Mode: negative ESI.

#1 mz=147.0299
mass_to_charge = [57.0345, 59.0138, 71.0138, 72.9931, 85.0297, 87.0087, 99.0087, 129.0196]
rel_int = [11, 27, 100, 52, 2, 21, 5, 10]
annotation = ["C3H5O-", "C2H3O2-", "C3H3O2-", "C2HO3-", "", "C3H3O3-", "C4H3O3-", "C5H5O4-"]
-> The ion is C5H7O5-. (p = 1.00). Collision energy 27.5.

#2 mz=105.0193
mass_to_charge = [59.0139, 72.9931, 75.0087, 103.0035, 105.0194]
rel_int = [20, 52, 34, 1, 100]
annotation = ["C2H3O2-", "C2HO3-", "C2H3O3-", "", "C3H5O4- (precursor)"]
-> The ion is C3H5O4-. (p = 1.00). Collision energy 27.5.

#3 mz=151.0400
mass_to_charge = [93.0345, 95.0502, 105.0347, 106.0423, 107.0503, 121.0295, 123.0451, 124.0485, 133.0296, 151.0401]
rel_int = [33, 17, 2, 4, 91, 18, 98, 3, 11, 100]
annotation = ["C6H5O-", "C6H7O-", "", "", "C7H7O-", "C7H5O2-", "C7H7O2-", "", "C8H5O2-", "C8H7O3- (precursor)"]
-> Ion C8H7O3-, likely [M-H]- of C8H8O3; structure open. (p = 0.98). Collision energy 27.5.
Ranked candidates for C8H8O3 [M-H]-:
- O=C(c1ccccc1)C(O)O (0.14)
- 2,3-dihydro-1-benzofuran-2,3-diol, OC1Oc2ccccc2C1O (0.06)
- 3H-2-benzofuran-1,1-diol, OC1(O)OCc2ccccc21 (0.05)
- not listed (0.75)

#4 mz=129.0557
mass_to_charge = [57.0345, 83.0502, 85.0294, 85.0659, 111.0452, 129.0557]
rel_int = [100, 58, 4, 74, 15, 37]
annotation = ["C3H5O-", "C5H7O-", "", "C5H9O-", "C6H7O2-", "C6H9O3- (precursor)"]
-> The ion is C6H9O3-. (p = 1.00). Collision energy 27.5.

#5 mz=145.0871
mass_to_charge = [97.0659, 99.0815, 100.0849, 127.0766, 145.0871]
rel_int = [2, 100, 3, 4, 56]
annotation = ["", "C6H11O-", "", "", "C7H13O3- (precursor)"]
-> The ion is C7H13O3-. (p = 1.00). Collision energy 27.5.

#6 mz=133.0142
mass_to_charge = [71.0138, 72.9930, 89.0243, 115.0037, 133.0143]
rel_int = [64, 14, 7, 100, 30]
annotation = ["C3H3O2-", "C2HO3-", "C3H5O3-", "C4H3O4-", "C4H5O5- (precursor)"]
-> The ion is C4H5O5-. Likely class: Hydroxy acids and derivatives. (p = 1.00). Collision energy 27.5.

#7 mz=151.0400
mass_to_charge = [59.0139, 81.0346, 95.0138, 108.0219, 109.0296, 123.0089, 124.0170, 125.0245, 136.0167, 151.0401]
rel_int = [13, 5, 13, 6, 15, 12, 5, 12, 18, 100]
annotation = ["C2H3O2-", "C5H5O-", "C5H3O2-", "C6H4O2-•", "C6H5O2-", "", "C6H4O3-•", "C6H5O3-", "C7H4O3-•", "C8H7O3- (precursor)"]
-> Ion C8H7O3-, likely [M-H]- of C8H8O3; structure open. (p = 0.98). Collision energy 27.5.
Ranked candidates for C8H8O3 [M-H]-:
- 2-methyl-1,3-benzodioxol-5-ol, CC1Oc2ccc(O)cc2O1 (0.26)
- 3',4'-Dihydroxyacetophenone, CC(=O)c1ccc(O)c(O)c1 (0.20)
- 2-methyl-1,3-benzodioxol-4-ol, CC1Oc2cccc(O)c2O1 (0.08)
- 2',3'-Dihydroxyacetophenone, CC(=O)c1cccc(O)c1O (0.04)
- not listed (0.42)

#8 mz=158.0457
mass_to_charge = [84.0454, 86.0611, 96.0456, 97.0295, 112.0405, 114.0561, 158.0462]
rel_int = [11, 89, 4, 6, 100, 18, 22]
annotation = ["C4H6NO-", "C4H8NO-", "C5H6NO-", "C5H5O2-", "C5H6NO2-", "C5H8NO2-", "C6H8NO4- (precursor)"]
-> The ion is C6H8NO4-. (p = 1.00). Collision energy 27.5.

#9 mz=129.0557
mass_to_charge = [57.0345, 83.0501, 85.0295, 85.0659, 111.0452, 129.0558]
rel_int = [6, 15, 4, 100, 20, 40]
annotation = ["C3H5O-", "C5H7O-", "", "C5H9O-", "C6H7O2-", "C6H9O3- (precursor)"]
-> The ion is C6H9O3-. (p = 1.00). Collision energy 27.5.

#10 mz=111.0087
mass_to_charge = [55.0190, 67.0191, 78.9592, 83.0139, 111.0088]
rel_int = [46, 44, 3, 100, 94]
annotation = ["C3H3O-", "C4H3O-", "", "C4H3O2-", "C5H3O3- (precursor)"]
-> Ion C5H3O3-, likely [M-H]- of C5H4O3; structure open. (p = 0.97). Collision energy 27.5.
Ranked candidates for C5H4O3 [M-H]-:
- 3-hydroxycyclopent-3-ene-1,2-dione, O=C1CC=C(O)C1=O (0.18)
- 4-hydroxyfuran-2-carbaldehyde, O=Cc1cc(O)co1 (0.15)
- 2-hydroxyfuran-3-carbaldehyde, O=Cc1ccoc1O (0.09)
- 3-hydroxy-2H-pyran-2-one, O=c1occcc1O (0.06)
- 3-hydroxyfuran-2-carbaldehyde, O=Cc1occc1O (0.05)
- not listed (0.47)

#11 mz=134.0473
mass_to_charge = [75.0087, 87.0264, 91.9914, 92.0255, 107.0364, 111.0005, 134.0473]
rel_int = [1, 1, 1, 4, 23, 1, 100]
annotation = ["", "", "", "C4H2N3-", "C4H3N4-", "", "C5H4N5- (precursor)"]
-> Best structure, with high confidence: Adenine, Nc1nc[nH]c2ncnc1-2 (C5H5N5, [M-H]-). (p = 0.93). Collision energy 27.5.
Ranked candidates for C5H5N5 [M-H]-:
- Adenine, Nc1nc[nH]c2ncnc1-2 (0.93)
- not listed (0.07)

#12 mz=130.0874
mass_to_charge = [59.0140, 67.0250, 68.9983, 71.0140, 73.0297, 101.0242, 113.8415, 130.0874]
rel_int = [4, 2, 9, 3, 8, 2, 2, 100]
annotation = ["C2H3O2-", "", "C3HO2-", "C3H3O2-", "C3H5O2-", "", "", "C6H12NO2- (precursor)"]
-> Ion C6H12NO2-, likely [M-H]- of C6H13NO2; structure open. (p = 0.91). Collision energy 27.5.

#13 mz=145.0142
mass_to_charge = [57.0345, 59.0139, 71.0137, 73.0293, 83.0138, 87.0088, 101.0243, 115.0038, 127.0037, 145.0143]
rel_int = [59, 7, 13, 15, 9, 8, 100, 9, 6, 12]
annotation = ["C3H5O-", "C2H3O2-", "C3H3O2-", "C3H5O2-", "C4H3O2-", "", "C4H5O3-", "C4H3O4-", "C5H3O4-", "C5H5O5- (precursor)"]
-> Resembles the [M-H]- spectrum of 1,6-anhydro-b-glucose (OC1C2COC(O2)C(O)C1O, m/z 161.0455); the precursor differs by -CH4. So [M-H]- of C5H6O5. The formula is firmer than the structure. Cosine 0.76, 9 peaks. Collision energy 27.5.

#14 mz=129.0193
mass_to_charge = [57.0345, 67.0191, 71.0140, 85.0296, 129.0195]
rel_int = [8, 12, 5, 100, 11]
annotation = ["C3H5O-", "C4H3O-", "C3H3O2-", "C4H5O2-", "C5H5O4- (precursor)"]
-> Ion C5H5O4-, likely [M-H]- of C5H6O4; structure open. (p = 0.99). Collision energy 27.5.
Ranked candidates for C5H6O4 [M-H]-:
- Itaconic acid, C=C(CC(=O)O)C(=O)O (0.13)
- O=C1CCC(C(=O)O)O1 (0.09)
- 3-hydroxy-4-oxopent-2-enoic acid, CC(=O)C(O)=CC(=O)O (0.06)
- 3-acetyloxirane-2-carboxylic acid, CC(=O)C1OC1C(=O)O (0.05)
- not listed (0.67)

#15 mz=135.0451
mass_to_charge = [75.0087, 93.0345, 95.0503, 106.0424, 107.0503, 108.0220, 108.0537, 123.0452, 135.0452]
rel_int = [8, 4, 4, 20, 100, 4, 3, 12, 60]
annotation = ["", "", "", "C7H6O-•", "C7H7O-", "", "", "", "C8H7O2- (precursor)"]
-> Ion C8H7O2-, likely [M-H]- of C8H8O2; structure open. Likely class: Benzene and substituted derivatives. (p = 0.98). Collision energy 27.5.
Ranked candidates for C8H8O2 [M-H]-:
- 4-Hydroxyphenylacetaldehyde, O=CCc1ccc(O)cc1 (0.35)
- 3,4-Dihydroxystyrene, C=Cc1ccc(O)c(O)c1 (0.07)
- 4-(hydroxymethylidene)-5-methylidenecyclohex-2-en-1-one, C=C1CC(=O)C=CC1=CO (0.07)
- Phenylacetic acid, O=C(O)Cc1ccccc1 (0.05)
- 1-phenylethene-1,2-diol, OC=C(O)c1ccccc1 (0.05)
- not listed (0.41)

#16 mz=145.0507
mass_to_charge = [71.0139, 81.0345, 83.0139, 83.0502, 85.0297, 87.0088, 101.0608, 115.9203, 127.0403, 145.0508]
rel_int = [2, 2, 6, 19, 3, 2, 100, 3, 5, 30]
annotation = ["", "", "C4H3O2-", "C5H7O-", "", "", "C5H9O2-", "", "C6H7O3-", "C6H9O4- (precursor)"]
-> The ion is C6H9O4-. Likely class: Fatty Acyls. (p = 1.00). Collision energy 27.5.

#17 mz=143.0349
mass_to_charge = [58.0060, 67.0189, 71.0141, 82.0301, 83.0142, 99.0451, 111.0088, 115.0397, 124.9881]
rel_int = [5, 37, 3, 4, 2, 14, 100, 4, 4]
annotation = ["", "C4H3O-", "", "", "", "C5H7O2-", "C5H3O3-", "", ""]
-> The ion is C6H7O4-. (p = 1.00). Collision energy 27.5.

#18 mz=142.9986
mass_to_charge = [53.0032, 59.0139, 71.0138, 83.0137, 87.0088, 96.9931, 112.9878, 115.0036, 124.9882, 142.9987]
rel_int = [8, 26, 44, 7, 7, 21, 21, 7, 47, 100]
annotation = ["C3HO-", "C2H3O2-", "C3H3O2-", "", "C3H3O3-", "C4HO3-", "C4HO4-", "C4H3O4-", "", "C5H3O5- (precursor)"]
-> The ion is C5H3O5-. (p = 0.99). Collision energy 27.5.

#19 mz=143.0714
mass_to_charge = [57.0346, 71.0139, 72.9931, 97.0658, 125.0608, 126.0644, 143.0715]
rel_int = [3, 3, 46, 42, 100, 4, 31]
annotation = ["", "", "C2HO3-", "C6H9O-", "C7H9O2-", "", "C7H11O3- (precursor)"]
-> The ion is C7H11O3-. (p = 1.00). Collision energy 27.5.

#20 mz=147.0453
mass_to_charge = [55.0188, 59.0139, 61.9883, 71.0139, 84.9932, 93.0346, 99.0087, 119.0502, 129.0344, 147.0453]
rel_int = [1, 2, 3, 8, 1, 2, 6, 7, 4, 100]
annotation = ["C3H3O-", "C2H3O2-", "", "C3H3O2-", "", "C6H5O-", "", "C8H7O-", "C9H5O-", "C9H7O2- (precursor)"]
-> The ion is C9H7O2-. (p = 1.00). Collision energy 27.5.

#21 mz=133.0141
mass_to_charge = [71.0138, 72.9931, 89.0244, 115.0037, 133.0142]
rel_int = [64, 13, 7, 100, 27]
annotation = ["C3H3O2-", "C2HO3-", "C3H5O3-", "C4H3O4-", "C4H5O5- (precursor)"]
-> Level 2: Malic acid | C4H6O5 | [M-H]- | O=C(O)CC(O)C(=O)O. Class: Hydroxy acids and derivatives. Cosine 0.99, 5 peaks. Collision energy 27.5.

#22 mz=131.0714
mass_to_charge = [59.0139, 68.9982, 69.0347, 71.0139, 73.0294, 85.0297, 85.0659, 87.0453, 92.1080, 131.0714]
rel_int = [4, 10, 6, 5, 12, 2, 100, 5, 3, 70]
annotation = ["C2H3O2-", "C3HO2-", "C4H5O-", "C3H3O2-", "C3H5O2-", "", "C5H9O-", "C4H7O2-", "", "C6H11O3- (precursor)"]
-> The ion is C6H11O3-. (p = 1.00). Collision energy 27.5.

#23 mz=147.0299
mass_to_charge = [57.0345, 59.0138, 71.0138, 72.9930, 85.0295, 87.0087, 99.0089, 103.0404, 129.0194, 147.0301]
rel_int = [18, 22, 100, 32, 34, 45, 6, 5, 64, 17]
annotation = ["C3H5O-", "C2H3O2-", "C3H3O2-", "C2HO3-", "C4H5O2-", "C3H3O3-", "C4H3O3-", "C4H7O3-", "C5H5O4-", "C5H7O5- (precursor)"]
-> The ion is C5H7O5-. Likely class: Fatty Acyls. (p = 1.00). Collision energy 27.5.

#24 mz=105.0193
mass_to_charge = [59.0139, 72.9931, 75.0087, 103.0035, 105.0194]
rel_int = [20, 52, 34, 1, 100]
annotation = ["C2H3O2-", "C2HO3-", "C2H3O3-", "", "C3H5O4- (precursor)"]
-> The ion is C3H5O4-. (p = 1.00). Collision energy 27.5.

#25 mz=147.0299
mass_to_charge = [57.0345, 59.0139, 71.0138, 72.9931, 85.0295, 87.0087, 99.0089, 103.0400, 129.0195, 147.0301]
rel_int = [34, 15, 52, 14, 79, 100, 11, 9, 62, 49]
annotation = ["C3H5O-", "C2H3O2- acetate or sugar cross-ring ion", "", "", "C4H5O2-", "C3H3O3-", "", "C4H7O3-", "C5H5O4-", "C5H7O5- (precursor)"]
-> Level 2: Citramalic acid | C5H8O5 | [M-H]- | CC(O)(CC(=O)O)C(=O)O. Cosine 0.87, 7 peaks. Collision energy 27.5.

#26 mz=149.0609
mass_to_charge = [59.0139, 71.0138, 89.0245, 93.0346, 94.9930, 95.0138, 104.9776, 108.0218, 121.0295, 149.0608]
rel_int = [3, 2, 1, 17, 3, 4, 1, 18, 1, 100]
annotation = ["C2H3O2-", "C3H3O2-", "", "C6H5O-", "", "C5H3O2-", "", "C6H4O2-•", "C7H5O2-", "C9H9O2- (precursor)"]
-> Ion formula probably C9H9O2-. (p = 0.70). Collision energy 27.5.
Ranked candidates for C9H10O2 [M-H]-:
- 4'-Hydroxypropiophenone, CCC(=O)c1ccc(O)cc1 (0.34)
- 2'-hydroxypropiophenone, CCC(=O)c1ccccc1O (0.09)
- 1-(3-hydroxyphenyl)propan-1-one, CCC(=O)c1cccc(O)c1 (0.06)
- not listed (0.51)

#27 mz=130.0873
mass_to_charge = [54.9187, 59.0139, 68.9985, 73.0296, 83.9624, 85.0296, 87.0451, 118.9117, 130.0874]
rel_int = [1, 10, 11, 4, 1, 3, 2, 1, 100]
annotation = ["", "C2H3O2-", "C3HO2-", "C3H5O2-", "", "C4H5O2-", "C4H7O2-", "", "C6H12NO2- (precursor)"]
-> Ion C6H12NO2-, likely [M-H]- of C6H13NO2; structure open. (p = 0.95). Collision energy 27.5.
Ranked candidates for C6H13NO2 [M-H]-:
- Beta-alanine betaine, C[N+](C)(C)CCC(=O)[O-] (0.16)
- not listed (0.84)

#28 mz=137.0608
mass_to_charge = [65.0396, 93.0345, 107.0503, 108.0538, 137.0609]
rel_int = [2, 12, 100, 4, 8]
annotation = ["", "C6H5O-", "C7H7O-", "", "C8H9O2- (precursor)"]
-> The ion is C8H9O2-. (p = 1.00). Collision energy 27.5.

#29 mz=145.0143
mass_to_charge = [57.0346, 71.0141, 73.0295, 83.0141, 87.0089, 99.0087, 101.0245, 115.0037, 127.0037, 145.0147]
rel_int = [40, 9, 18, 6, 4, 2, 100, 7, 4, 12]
annotation = ["C3H5O-", "C3H3O2-", "C3H5O2-", "C4H3O2-", "", "C4H3O3-", "C4H5O3-", "C4H3O4-", "C5H3O4-", "C5H5O5- (precursor)"]
-> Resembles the [M-H]- spectrum of 1,6-anhydro-b-glucose (OC1C2COC(O2)C(O)C1O, m/z 161.0455); the precursor differs by -CH4. Likely C5H6O5, observed as [M-H]-. The formula is firmer than the structure. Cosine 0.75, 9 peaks. Collision energy 27.5.

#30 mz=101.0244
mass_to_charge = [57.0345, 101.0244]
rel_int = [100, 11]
annotation = ["C3H5O-", "C4H5O3- (precursor)"]
-> Ion C4H5O3-, likely [M-H]- of C4H6O3; structure open. (p = 0.99). Collision energy 27.5.
Ranked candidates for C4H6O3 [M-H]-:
- 2-Oxobutyric acid, CCC(=O)C(=O)O (0.37)
- Succinic acid semialdehyde, O=CCCC(=O)O (0.11)
- Acetoacetic acid, CC(=O)CC(=O)O (0.07)
- 2-hydroxy-2-butenoic acid, CC=C(O)C(=O)O (0.04)
- not listed (0.41)

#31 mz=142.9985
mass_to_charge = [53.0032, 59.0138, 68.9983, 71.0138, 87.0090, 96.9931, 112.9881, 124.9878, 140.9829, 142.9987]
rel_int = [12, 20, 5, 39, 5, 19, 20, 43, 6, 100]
annotation = ["C3HO-", "C2H3O2-", "C3HO2-", "C3H3O2-", "C3H3O3-", "C4HO3-", "C4HO4-", "", "", "C5H3O5- (precursor)"]
-> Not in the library, but it fragments like Dehydroascorbic acid (O=C1OC(C(O)CO)C(=O)C1=O) offset by -30.0106 = -CH2O. So [M-H]- of C5H4O5. Treat the relationship as a lead only. Collision energy 27.5.

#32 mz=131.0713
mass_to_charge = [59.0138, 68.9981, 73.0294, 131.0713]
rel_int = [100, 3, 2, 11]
annotation = ["C2H3O2-", "", "", "C6H11O3- (precursor)"]
-> The ion is C6H11O3-. (p = 1.00). Collision energy 27.5.

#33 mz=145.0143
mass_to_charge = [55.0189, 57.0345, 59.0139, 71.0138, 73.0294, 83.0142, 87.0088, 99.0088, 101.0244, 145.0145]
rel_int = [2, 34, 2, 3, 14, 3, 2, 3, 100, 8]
annotation = ["", "C3H5O-", "", "", "C3H5O2-", "", "", "", "C4H5O3-", "C5H5O5- (precursor)"]
-> Ion C5H5O5-, likely [M-H]- of C5H6O5; structure open. (p = 1.00). Collision energy 27.5.
Ranked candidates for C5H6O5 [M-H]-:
- Alpha-ketoglutaric acid, O=C(O)CCC(=O)C(=O)O (0.38)
- 2-(carboxymethyl)oxirane-2-carboxylic acid, O=C(O)CC1(C(=O)O)CO1 (0.06)
- 5-hydroxy-2,4-dioxopentanoic acid, O=C(CO)CC(=O)C(=O)O (0.04)
- oxetane-2,3-dicarboxylic acid, O=C(O)C1COC1C(=O)O (0.04)
- not listed (0.48)

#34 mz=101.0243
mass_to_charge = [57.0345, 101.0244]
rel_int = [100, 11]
annotation = ["C3H5O-", "C4H5O3- (precursor)"]
-> Ion C4H5O3-, likely [M-H]- of C4H6O3; structure open. (p = 0.99). Collision energy 27.5.
Ranked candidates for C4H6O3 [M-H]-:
- 2-Oxobutyric acid, CCC(=O)C(=O)O (0.37)
- Succinic acid semialdehyde, O=CCCC(=O)O (0.08)
- Acetoacetic acid, CC(=O)CC(=O)O (0.07)
- 2-hydroxy-2-butenoic acid, CC=C(O)C(=O)O (0.04)
- not listed (0.44)

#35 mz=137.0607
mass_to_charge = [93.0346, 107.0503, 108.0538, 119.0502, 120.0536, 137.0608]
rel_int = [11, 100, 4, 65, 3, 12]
annotation = ["C6H5O-", "C7H7O-", "", "C8H7O-", "", "C8H9O2- (precursor)"]
-> The ion is C8H9O2-. (p = 1.00). Collision energy 27.5.

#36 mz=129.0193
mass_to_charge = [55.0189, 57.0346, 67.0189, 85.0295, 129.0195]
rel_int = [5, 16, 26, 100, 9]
annotation = ["C3H3O-", "C3H5O-", "C4H3O-", "C4H5O2-", "C5H5O4- (precursor)"]
-> Ion C5H5O4-, likely [M-H]- of C5H6O4; structure open. (p = 0.95). Collision energy 27.5.
Ranked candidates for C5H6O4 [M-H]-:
- Citraconic acid, CC(=CC(=O)O)C(=O)O (0.40)
- 2-methyl-3,4-dioxobutanoic acid, CC(C(=O)O)C(=O)C=O (0.07)
- O=C1CCC(C(=O)O)O1 (0.04)
- 2,5-dioxopentanoic acid, O=CCCC(=O)C(=O)O (0.04)
- not listed (0.45)

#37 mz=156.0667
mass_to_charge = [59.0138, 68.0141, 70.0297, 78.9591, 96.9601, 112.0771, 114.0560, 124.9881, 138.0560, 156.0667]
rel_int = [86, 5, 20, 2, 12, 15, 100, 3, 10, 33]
annotation = ["C2H3O2-", "C3H2NO-", "C3H4NO-", "", "", "C6H10NO-", "C5H8NO2-", "", "C7H8NO2-", "C7H10NO3- (precursor)"]
-> Ion C7H10NO3-, likely [M-H]- of C7H11NO3; structure open. (p = 0.98). Collision energy 27.5.

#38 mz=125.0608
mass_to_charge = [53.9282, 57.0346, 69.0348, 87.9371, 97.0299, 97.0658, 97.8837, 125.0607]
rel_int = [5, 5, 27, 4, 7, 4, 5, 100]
annotation = ["", "C3H5O-", "C4H5O-", "", "C5H5O2-", "C6H9O-", "", "C7H9O2- (precursor)"]
-> Ion C7H9O2-, likely [M-H]- of C7H10O2; structure open. (p = 0.96). Collision energy 27.5.

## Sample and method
Source given for the study: Cycas revoluta
MS platform: Q Exactive
Project: Reference metabolome of Cycas revoluta, several tissues, redundant spectra removed
